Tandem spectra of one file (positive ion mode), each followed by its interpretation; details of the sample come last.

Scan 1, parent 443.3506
165.091;100 C10H13O2+
109.101;54 C8H13+
95.086;51 C7H11+
81.070;48 C6H9+
135.117;34 C10H15+
107.086;33 C8H11+
149.133;31 C11H17+
123.117;30 C9H15+
121.101;29
69.070;20 C5H9+
93.070;19 C7H9+
147.117;17 C11H15+
161.133;16 C12H17+
119.086;15 C9H11+
Annotation: Composition C29H47O3+; not identified further. tR 5.7 min.

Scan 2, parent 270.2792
270.279;100 C17H36NO+ precursor
228.232;43 C14H30NO+ loss of C3H6
158.154;14 C9H20NO+ loss of C8H16
71.086;11 C5H11+ loss of C12H25NO
57.070;10 C4H9+
229.236;9
102.091;3 C5H12NO+ loss of C12H24
84.081;3 C5H10N+ loss of C12H26O
69.070;3 C5H9+
70.065;2 C4H8N+
83.086;2 C6H11+ loss of C11H25NO
116.107;2
55.055;2
97.101;1
Annotation: C17H36NO+; most likely C17H35NO as [M+H]+. No structure assigned. tR 5.7 min.

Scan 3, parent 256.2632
256.263;100 C16H34NO+ precursor
88.076;10 C4H10NO+ loss of C12H24
102.091;6 C5H12NO+ loss of C11H22
57.070;6 C4H9+ loss of C12H25NO
71.086;3 C5H11+ loss of C11H23NO
89.060;3
85.101;2 C6H13+ loss of C10H21NO
116.107;2 C6H14NO+ loss of C10H20
74.060;2 C3H8NO+ loss of C13H26
69.070;2 C5H9+ loss of C11H25NO
133.086;2
95.086;2 C7H11+ loss of C9H23NO
239.148;1
55.055;1 C4H7+
Annotation: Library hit: Palmitamide; C16H33NO; [M+H]+; CCCCCCCCCCCCCCCC(N)=O. Chain isomers are possible. tR 5.6 min.

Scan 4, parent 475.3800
95.086;100 C7H11+
107.086;96 C8H11+
109.101;89 C8H13+
121.101;75
81.070;73 C6H9+
93.070;59 C7H9+
147.117;59 C11H15+
119.086;58 C9H11+
197.081;56 C10H13O4+
135.117;54 C10H15+
133.101;46 C10H13+
123.117;45 C9H15+
149.133;38 C11H17+
159.117;36 C12H15+
Annotation: Composition C30H51O4+; not identified further. tR 5.6 min.

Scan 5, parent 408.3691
89.060;100
57.070;69 C4H9+
195.123;50 C8H19O5+
133.086;39
156.138;36 C9H18NO+
71.086;22 C5H11+
391.342;19 C22H47O5+ loss of NH3
85.101;16 C6H13+
177.112;10
151.097;7 C6H15O4+
107.070;7 C4H11O3+
100.076;6
196.126;5
90.063;4
Annotation: Composition C22H50NO5+; not identified further. tR 5.7 min.

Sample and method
Organism: Mus musculus
Instrument: Q Exactive
Study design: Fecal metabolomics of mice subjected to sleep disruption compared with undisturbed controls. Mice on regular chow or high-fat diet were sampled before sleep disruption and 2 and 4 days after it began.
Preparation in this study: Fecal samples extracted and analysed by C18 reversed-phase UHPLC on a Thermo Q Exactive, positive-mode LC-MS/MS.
This injection: treatment: control (no sleep disruption); latitude and longitude as deposited: 42.06 N, 87.67 W; method: C18 RP UHPLC, Q Exactive, positive mode; strain: C57BL/6N; medium: high-fat diet; material: feces; time: day 4 of sleep disruption
Data set: ONR MouseStudy
